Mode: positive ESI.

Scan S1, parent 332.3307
57.070 ... 20 = C4H9+, 58.065 ... 122 = C3H8N+, 71.086 ... 20 = C5H11+, 89.060 ... 66, 91.054 ... 348 = C7H7+
149.060 ... 23, 151.096 ... 25, 240.268 ... 207 = C16H34N+ (C7H8 lost), 241.272 ... 20, 332.331 ... 999 = precursor
Call: [M]+ of C23H42N: Benzyl-dimethyl-tetradecylammonium, CCCCCCCCCCCCCC[N+](C)(C)Cc1ccccc1, or an isomer much like it. Estimated probability 0.95. RT = 425 s.
Structure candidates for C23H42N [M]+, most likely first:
Benzyl-dimethyl-tetradecylammonium, CCCCCCCCCCCCCC[N+](C)(C)Cc1ccccc1 (0.95)
other (0.05)

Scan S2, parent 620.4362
57.070 ... 513 = C4H9+, 87.044 ... 183 = C4H7O2+, 89.060 ... 999 = C4H9O2+, 121.065 ... 211 = C8H9O+, 133.086 ... 703 = C6H13O3+
165.091 ... 175 = C10H13O2+, 177.112 ... 239 = C8H17O4+, 233.190 ... 292 = C16H25O+, 277.216 ... 387 = C18H29O2+, 603.410 ... 239 = C32H59O10+ (NH3 lost)
Call: Composition C32H62NO10+; not identified further. Estimated probability 1.00. RT = 400 s

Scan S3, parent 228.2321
57.070 ... 123 = C4H9+, 81.070 ... 178 = C6H9+, 83.085 ... 178 = C6H11+, 95.085 ... 407 = C7H11+, 97.101 ... 130 = C7H13+
109.101 ... 279 = C8H13+, 163.965 ... 161, 175.148 ... 247, 193.159 ... 122, 228.232 ... 999 = precursor
Call: Likely formula C14H29NO ([M+H]+, ion C14H30NO+). Estimated probability 0.93. RT = 420 s.
Structure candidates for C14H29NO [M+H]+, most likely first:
2-aminotetradec-3-en-1-ol, CCCCCCCCCCC=CC(N)CO (0.27)
other (0.73)

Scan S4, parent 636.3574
95.085 ... 184 = C7H11+, 97.101 ... 234 = C7H13+, 125.096 ... 479 = C8H13O+, 189.112 ... 623 = C9H17O4+, 213.112 ... 196 = C11H17O4+
227.127 ... 999 = C12H19O4+, 413.216 ... 282 = C21H33O8+, 415.233 ... 203 = C21H35O8+, 431.227 ... 389 = C21H35O9+, 555.316 ... 220 = C29H47O10+ (CH7NO3 lost)
Call: Likely formula C30H50O13 ([M+NH4]+, ion C30H54NO13+). Estimated probability 0.97. RT = 323 s

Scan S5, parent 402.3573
283.263 ... 999 = C18H35O2+, 284.266 ... 121, 402.357 ... 326 = precursor
Call: Composition C23H48NO4+; not identified further. Estimated probability 0.98. RT = 409 s

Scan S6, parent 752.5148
57.070 ... 427 = C4H9+, 87.044 ... 240 = C4H7O2+, 89.060 ... 999 = C4H9O2+, 121.065 ... 161 = C8H9O+, 133.086 ... 716 = C6H13O3+
147.080 ... 119 = C10H11O+, 177.112 ... 223 = C8H17O4+, 233.190 ... 244 = C16H25O+, 277.216 ... 308 = C18H29O2+, 752.505 ... 106
Call: Likely formula C38H70O13 ([M+NH4]+, ion C38H74NO13+). Estimated probability 0.95. RT = 398 s.
Structure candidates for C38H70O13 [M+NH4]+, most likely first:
CC(C)(C)CC(C)(C)c1ccc(OCCOCCOCCOCCOCCOCCOCCOCCOCCOCCOCCOCCO)cc1 (0.48)
CCCCCCCCc1ccc(OCCOCCOCCOCCOCCOCCOCCOCCOCCOCCOCCOCCO)cc1 (0.09)
other (0.43)

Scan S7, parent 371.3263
71.086 ... 21 = C5H11+, 73.028 ... 51, 81.070 ... 21 = C6H9+, 89.060 ... 199, 95.085 ... 27 = C7H11+
109.101 ... 29 = C8H13+, 133.086 ... 111, 177.112 ... 34, 268.263 ... 999 = C17H34NO+, 269.267 ... 110
Call: [M]+ of C21H43N2O3. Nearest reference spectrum Myristamidopropyl betaine, OC(=O)C[N+](C)(C)CCCNC(=O)CCCCCCCCCCCCC; the fit is partial, so an isomer is as likely. Chain isomers are possible. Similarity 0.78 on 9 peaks. RT = 357 s

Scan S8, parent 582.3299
71.086 ... 364 = C5H11+, 89.060 ... 999 = C4H9O2+, 121.065 ... 394 = C8H9O+, 133.086 ... 673 = C6H13O3+, 165.091 ... 416 = C10H13O2+
177.112 ... 215 = C8H17O4+, 291.232 ... 304 = C19H31O2+, 359.206 ... 542 = C18H31O7+, 485.347 ... 868 = C27H49O7+ (H3NO3S lost), 502.373 ... 235 = C27H52NO7+ (SO3 lost)
Call: Composition C27H52NO10S+; not identified further. Estimated probability 0.99. RT = 396 s

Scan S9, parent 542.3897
57.034 ... 47 = C3H5O+, 81.070 ... 32, 86.096 ... 59, 89.060 ... 126 = C4H9O2+, 104.107 ... 381
133.086 ... 79 = C6H13O3+, 146.982 ... 77, 199.169 ... 999 = C12H23O2+, 200.173 ... 65, 483.248 ... 192
Call: Composition C26H56NO10+; not identified further. Estimated probability 0.96. RT = 374 s

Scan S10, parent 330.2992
57.070 ... 147 = C4H9+, 60.045 ... 999 = C2H6NO+, 67.054 ... 194 = C5H7+, 69.070 ... 138 = C5H9+, 81.070 ... 132 = C6H9+
83.085 ... 166 = C6H11+, 95.085 ... 135 = C7H11+, 109.101 ... 101 = C8H13+, 218.153 ... 99, 294.279 ... 327 = C19H36NO+ (2 H2O lost)
Call: Likely formula C19H39NO3 ([M+H]+, ion C19H40NO3+). Estimated probability 0.90. RT = 342 s.
Structure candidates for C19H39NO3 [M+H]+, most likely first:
Penaresidin A, CCC(C)C(O)CCCCCCCCCCC1NC(CO)C1O (0.06)
CCC(C)CC(O)CCCCCCCCCC1NC(CO)C1O (0.04)
other (0.90)

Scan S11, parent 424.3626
57.070 ... 278 = C4H9+, 71.086 ... 270 = C5H11+, 85.101 ... 188 = C6H13+, 89.060 ... 999, 130.086 ... 56
133.086 ... 513, 177.112 ... 110, 239.149 ... 182 = C10H23O6+, 322.310 ... 290 = C21H40NO+, 407.336 ... 312 = C22H47O6+ (NH3 lost)
Call: Composition C22H50NO6+; not identified further. Estimated probability 1.00. RT = 401 s

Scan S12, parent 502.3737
71.086 ... 469 = C5H11+, 85.101 ... 281 = C6H13+, 89.060 ... 999, 121.065 ... 398 = C8H9O+, 133.086 ... 679
165.091 ... 350 = C10H13O2+, 247.205 ... 228 = C17H27O+, 291.232 ... 311, 359.206 ... 459 = C18H31O7+, 485.347 ... 301 = C27H49O7+ (NH3 lost)
Call: Composition C27H52NO7+; not identified further. Estimated probability 1.00. RT = 425 s

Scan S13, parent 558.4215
55.054 ... 152 = C4H7+, 57.070 ... 263 = C4H9+, 59.049 ... 999 = C3H7O+, 89.060 ... 686 = C4H9O2+, 101.096 ... 400 = C6H13O+
103.075 ... 433 = C5H11O2+, 131.106 ... 161 = C7H15O2+, 145.122 ... 320 = C8H17O2+, 159.138 ... 559 = C9H19O2+, 203.164 ... 223 = C11H23O3+
Call: Likely formula C27H56O10 ([M+NH4]+, ion C27H60NO10+). Estimated probability 0.95. RT = 339 s

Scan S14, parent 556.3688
59.049 ... 306 = C3H7O+, 89.060 ... 55 = C4H9O2+, 103.075 ... 286 = C5H11O2+, 140.068 ... 131, 147.101 ... 95 = C7H15O3+
225.148 ... 72 = C13H21O3+, 243.159 ... 999 = C13H23O4+, 244.162 ... 70, 257.174 ... 55 = C14H25O4+, 556.367 ... 59 = precursor
Call: Likely formula C26H50O11 ([M+NH4]+, ion C26H54NO11+). Estimated probability 0.99. RT = 309 s.
Structure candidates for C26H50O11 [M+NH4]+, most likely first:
COCCOCCOCCOC(=O)CCCCCCCCCC(=O)OCCOCCOCCOCCO (in silico) (0.12)
other (0.88)

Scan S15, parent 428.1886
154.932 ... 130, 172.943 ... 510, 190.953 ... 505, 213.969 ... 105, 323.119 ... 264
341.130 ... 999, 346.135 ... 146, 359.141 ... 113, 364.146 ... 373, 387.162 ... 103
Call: Unknown. RT = 354 s

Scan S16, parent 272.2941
57.070 ... 100 = C4H9+, 62.060 ... 185 = C2H8NO+, 69.070 ... 18 = C5H9+, 71.086 ... 76 = C5H11+, 83.086 ... 21 = C6H11+
85.101 ... 48 = C6H13+, 95.085 ... 24 = C7H11+, 97.101 ... 16 = C7H13+, 217.195 ... 19, 272.295 ... 999 = precursor
Call: Likely formula C17H37NO ([M+H]+, ion C17H38NO+). Estimated probability 0.95. RT = 365 s

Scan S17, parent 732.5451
57.070 ... 253 = C4H9+, 71.086 ... 249 = C5H11+, 73.065 ... 94 = C4H9O+, 85.101 ... 181 = C6H13+, 87.044 ... 105 = C4H7O2+
89.060 ... 999 = C4H9O2+, 117.091 ... 99 = C6H13O2+, 133.086 ... 515 = C6H13O3+, 177.112 ... 196 = C8H17O4+, 257.247 ... 77 = C16H33O2+
Call: Likely formula C36H74O13 ([M+NH4]+, ion C36H78NO13+). Estimated probability 0.90. RT = 432 s.
Structure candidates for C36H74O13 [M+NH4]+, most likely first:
CCCCCCCCCCCCOCCOCCOCCOCCOCCOCCOCCOCCOCCOCCOCCOCCO (0.46)
other (0.54)

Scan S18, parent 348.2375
58.065 ... 241, 83.085 ... 252 = C6H11+, 91.054 ... 707 = C7H7+, 97.101 ... 224 = C7H13+, 119.085 ... 573 = C9H11+
125.096 ... 577 = C8H13O+, 175.096 ... 566 = C8H15O4+, 189.112 ... 999 = C9H17O4+, 256.263 ... 430, 313.201 ... 336 = C17H29O5+ (H2O + NH3 lost)
Call: Composition C17H34NO6+; not identified further. Estimated probability 0.98. RT = 316 s

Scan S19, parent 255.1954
57.070 ... 638 = C4H9+, 69.070 ... 687 = C5H9+, 71.085 ... 546 = C5H11+, 81.070 ... 609 = C6H9+, 93.070 ... 520 = C7H9+
95.085 ... 630 = C7H11+, 109.101 ... 588 = C8H13+, 121.101 ... 999 = C9H13+, 135.117 ... 826 = C10H15+, 191.179 ... 923 = C14H23+ (CH2O2 + H2O lost)
Call: Composition C15H27O3+; not identified further. Estimated probability 0.99. RT = 375 s

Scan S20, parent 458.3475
57.070 ... 237 = C4H9+, 71.086 ... 515 = C5H11+, 85.101 ... 330 = C6H13+, 89.060 ... 999, 121.065 ... 552 = C8H9O+
133.086 ... 665, 165.091 ... 416 = C10H13O2+, 247.205 ... 170 = C17H27O+, 315.180 ... 930 = C16H27O6+, 441.321 ... 322 = C25H45O6+ (NH3 lost)
Call: Composition C25H48NO6+; not identified further. Estimated probability 1.00. RT = 426 s

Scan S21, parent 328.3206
57.070 ... 66 = C4H9+, 58.065 ... 105 = C3H8N+, 71.086 ... 55 = C5H11+, 76.039 ... 111 = C2H6NO2+, 81.070 ... 19 = C6H9+
85.101 ... 31 = C6H13+, 95.085 ... 30 = C7H11+, 99.092 ... 17, 104.071 ... 179 = C4H10NO2+, 328.321 ... 999 = precursor
Call: Likely formula C20H41NO2 ([M+H]+, ion C20H42NO2+). Estimated probability 0.75. RT = 405 s

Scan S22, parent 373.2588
83.049 ... 227 = C5H7O+, 95.085 ... 225 = C7H11+, 101.060 ... 999 = C5H9O2+, 111.044 ... 916 = C6H7O2+, 129.055 ... 872 = C6H9O3+
147.065 ... 665 = C6H11O4+, 191.179 ... 328 = C14H23+, 209.190 ... 432 = C14H25O+, 226.216 ... 269, 227.200 ... 490 = C14H27O2+
Call: Likely formula C20H36O6 ([M+H]+, ion C20H37O6+). Estimated probability 0.98. RT = 383 s

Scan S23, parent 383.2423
67.054 ... 570 = C5H7+, 81.070 ... 93 = C6H9+, 95.085 ... 94 = C7H11+, 109.101 ... 999 = C8H13+, 119.086 ... 81 = C9H11+
155.106 ... 91 = C9H15O2+, 157.122 ... 111 = C9H17O2+, 173.117 ... 321 = C9H17O3+, 311.164 ... 123, 383.243 ... 584 = precursor
Call: Best ion formula, uncertain: C21H35O6+. Another ion of the same compound would help confirm this. Estimated probability 0.56. RT = 332 s

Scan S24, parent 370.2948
57.070 ... 220 = C4H9+, 71.086 ... 431 = C5H11+, 73.028 ... 91 = C3H5O2+, 85.101 ... 281 = C6H13+, 89.060 ... 324
121.065 ... 521 = C8H9O+, 125.096 ... 88 = C8H13O+, 133.086 ... 181, 165.091 ... 424 = C10H13O2+, 227.128 ... 999 = C12H19O4+
Call: Likely formula C21H36O4 ([M+NH4]+, ion C21H40NO4+). Estimated probability 0.94. RT = 387 s.
Structure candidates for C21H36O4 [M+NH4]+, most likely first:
CCCCCCC(C)(C)c1ccc(OCCOCCOCCO)cc1 (0.30)
other (0.70)

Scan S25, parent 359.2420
83.085 ... 282 = C6H11+, 97.101 ... 294 = C7H13+, 111.080 ... 143 = C7H11O+, 115.086 ... 138, 125.096 ... 487 = C8H13O+
135.117 ... 150 = C10H15+, 149.096 ... 139 = C10H13O+, 153.127 ... 142 = C10H17O+, 175.096 ... 335 = C8H15O4+, 189.112 ... 999 = C9H17O4+
Call: Likely formula C19H34O6 ([M+H]+, ion C19H35O6+). Estimated probability 0.98. RT = 351 s

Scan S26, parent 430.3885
57.070 ... 33, 71.086 ... 24, 89.060 ... 25, 311.294 ... 999 = C20H39O2+, 312.297 ... 144
430.389 ... 344 = precursor
Call: Composition C25H52NO4+; not identified further. Estimated probability 0.93. RT = 449 s

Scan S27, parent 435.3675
57.070 ... 283 = C4H9+, 71.086 ... 322 = C5H11+, 73.065 ... 46 = C4H9O+, 85.101 ... 210 = C6H13+, 89.060 ... 999
130.086 ... 78, 133.086 ... 454, 177.112 ... 84, 227.200 ... 48 = C14H27O2+, 239.149 ... 115 = C10H23O6+
Call: Composition C24H51O6+; not identified further. Estimated probability 1.00. RT = 457 s

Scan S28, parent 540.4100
57.070 ... 120 = C4H9+, 59.049 ... 140 = C3H7O+, 71.086 ... 130 = C5H11+, 85.101 ... 98 = C6H13+, 89.060 ... 250 = C4H9O2+
103.039 ... 120 = C4H7O3+, 103.075 ... 114 = C5H11O2+, 133.086 ... 175 = C6H13O3+, 227.200 ... 999 = C14H27O2+, 228.204 ... 82
Call: Likely formula C27H54O9 ([M+NH4]+, ion C27H58NO9+). Estimated probability 0.98. RT = 450 s.
Structure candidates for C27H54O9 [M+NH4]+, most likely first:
CCCCCCCCCCCC(=O)OCCOCCOCCOCCOCCOCCOCCOC (0.30)
CCCCCCCCCCCCCOCCOCCOCCOCCOCCOCCOCC(=O)O (0.04)
other (0.66)

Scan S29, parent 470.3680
57.070 ... 223 = C4H9+, 59.049 ... 999 = C3H7O+, 87.080 ... 176 = C5H11O+, 89.060 ... 314 = C4H9O2+, 101.096 ... 299 = C6H13O+
103.075 ... 374 = C5H11O2+, 115.112 ... 124 = C7H15O+, 145.122 ... 179 = C8H17O2+, 159.138 ... 530 = C9H19O2+, 203.164 ... 172 = C11H23O3+
Call: Likely formula C23H48O8 ([M+NH4]+, ion C23H52NO8+). Estimated probability 0.96. RT = 341 s.
Structure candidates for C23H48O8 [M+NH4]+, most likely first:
CCCCOCCCOCCOCCOCCOCCOCCOCCOCCCC (in silico) (0.08)
CCCCCOCCOCCOCCOCCOCCOCCOCCOCCCC (0.04)
other (0.88)

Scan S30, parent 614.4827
57.070 ... 467 = C4H9+, 59.049 ... 442 = C3H7O+, 71.086 ... 432 = C5H11+, 85.101 ... 308 = C6H13+, 89.060 ... 999 = C4H9O2+
117.091 ... 110 = C6H13O2+, 133.086 ... 670 = C6H13O3+, 173.153 ... 129 = C10H21O2+, 177.112 ... 236 = C8H17O4+, 597.457 ... 124 = C31H65O10+ (NH3 lost)
Call: Composition C31H68NO10+; not identified further. Estimated probability 0.99. RT = 433 s

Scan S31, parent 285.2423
57.034 ... 148 = C3H5O+, 57.070 ... 402 = C4H9+, 69.070 ... 129 = C5H9+, 71.086 ... 349 = C5H11+, 81.070 ... 168 = C6H9+
85.101 ... 221 = C6H13+, 95.085 ... 236 = C7H11+, 109.101 ... 134 = C8H13+, 243.251 ... 123, 285.242 ... 999 = precursor
Call: [M+H-H2O]+ of MG 14:0, C17H34O4; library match, given at the level the spectrum supports. RT = 444 s

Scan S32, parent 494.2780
57.070 ... 104 = C4H9+, 71.086 ... 228 = C5H11+, 85.101 ... 145 = C6H13+, 89.060 ... 344 = C4H9O2+, 121.065 ... 339 = C8H9O+
133.086 ... 187 = C6H13O3+, 165.091 ... 308 = C10H13O2+, 209.117 ... 78 = C12H17O3+, 271.154 ... 999 = C14H23O5+, 397.294 ... 305 = C23H41O5+ (H3NO3S lost)
Call: Likely formula C23H40O8S ([M+NH4]+, ion C23H44NO8S+). Estimated probability 0.95. RT = 392 s.
Structure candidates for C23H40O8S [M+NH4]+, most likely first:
CCCCCCCCCc1ccc(OCCOCCOCCOCCOS(=O)(=O)O)cc1 (0.30)
CCCCCCC(C)(C)c1ccc(OCCOCCOCCOCCOS(=O)(=O)O)cc1 (in silico) (0.08)
other (0.62)

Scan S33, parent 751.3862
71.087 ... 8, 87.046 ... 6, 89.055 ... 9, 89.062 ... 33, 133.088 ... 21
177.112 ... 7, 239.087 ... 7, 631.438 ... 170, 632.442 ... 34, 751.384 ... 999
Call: No confident match or formula. RT = 411 s

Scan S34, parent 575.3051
83.085 ... 315 = C6H11+, 97.101 ... 231 = C7H13+, 125.096 ... 421 = C8H13O+, 175.096 ... 409 = C8H15O4+, 189.112 ... 488 = C9H17O4+
213.112 ... 688 = C11H17O4+, 227.127 ... 999 = C12H19O4+, 383.206 ... 253 = C20H31O7+, 387.201 ... 348 = C19H31O8+, 401.216 ... 341 = C20H33O8+
Call: Composition C28H47O12+; not identified further. Estimated probability 1.00. RT = 324 s

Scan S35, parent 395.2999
55.055 ... 98 = C4H7+, 57.070 ... 266 = C4H9+, 59.049 ... 999 = C3H7O+, 87.080 ... 104 = C5H11O+, 89.060 ... 281 = C4H9O2+
101.096 ... 204 = C6H13O+, 103.075 ... 325 = C5H11O2+, 115.112 ... 105 = C7H15O+, 145.122 ... 96 = C8H17O2+, 159.138 ... 274 = C9H19O2+
Call: Likely formula C20H42O7 ([M+H]+, ion C20H43O7+). Estimated probability 0.96. RT = 320 s

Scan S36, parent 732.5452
57.034 ... 81 = C3H5O+, 59.049 ... 999 = C3H7O+, 60.053 ... 23, 99.080 ... 35, 115.075 ... 54 = C6H11O2+
117.091 ... 423 = C6H13O2+, 175.133 ... 181 = C9H19O3+, 227.127 ... 26, 233.175 ... 73 = C12H25O4+
Call: Best structure, with high confidence: PPG (12), CC(O)COC(C)COC(C)COC(C)COC(C)COC(C)COC(C)COC(C)COC(C)COC(C)COC(C)COC(C)CO (C36H74O13, [M+NH4]+). Likely class: Organooxygen compounds. Estimated probability 0.95. RT = 367 s.
Structure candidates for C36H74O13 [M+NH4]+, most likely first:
PPG (12), CC(O)COC(C)COC(C)COC(C)COC(C)COC(C)COC(C)COC(C)COC(C)COC(C)COC(C)COC(C)CO (0.95)
other (0.05)

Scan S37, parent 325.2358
57.034 ... 507 = C3H5O+, 69.070 ... 432 = C5H9+, 81.070 ... 709 = C6H9+, 83.085 ... 448 = C6H11+, 93.070 ... 559 = C7H9+
95.085 ... 999 = C7H11+, 107.085 ... 417 = C8H11+, 109.101 ... 457 = C8H13+, 119.034 ... 726, 121.101 ... 601 = C9H13+
Call: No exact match. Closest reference: MG 16:1 ([M+H-H2O]+ 311.2581), shifted by +13.9793 (+O -H2). That gives C19H33O4+. Probably CH2 oxidized to a carbonyl; the site is not known. The scaffold is a hypothesis. RT = 375 s

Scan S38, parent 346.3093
58.065 ... 213 = C3H8N+, 81.070 ... 18 = C6H9+, 83.085 ... 21 = C6H11+, 95.085 ... 21 = C7H11+, 105.070 ... 72 = C8H9+
113.060 ... 29, 133.065 ... 250 = C9H9O+, 212.237 ... 215 = C14H30N+, 311.222 ... 21, 346.310 ... 999 = precursor
Call: Composition C23H40NO+; not identified further. Estimated probability 0.99. RT = 365 s.
Structure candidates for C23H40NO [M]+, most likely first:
CCCCCCCCCCCC[N+](C)(C)Cc1ccc(C(C)=O)cc1 (in silico) (0.07)
CCCCCCCCCCCC[N+](C)(C)CC(=O)c1ccc(C)cc1 (in silico) (0.05)
other (0.88)

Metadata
Source given for the study: built environment
Acquired on: Q Exactive
Preparation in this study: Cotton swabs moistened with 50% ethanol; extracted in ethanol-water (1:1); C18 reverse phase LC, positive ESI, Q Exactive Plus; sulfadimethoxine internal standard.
Material: cloth surface swab
Method: C18 positive ESI Q Exactive Plus
Extract: 50% ethanol
Surface location: couch_Rarmrest
Setting: office building
Study: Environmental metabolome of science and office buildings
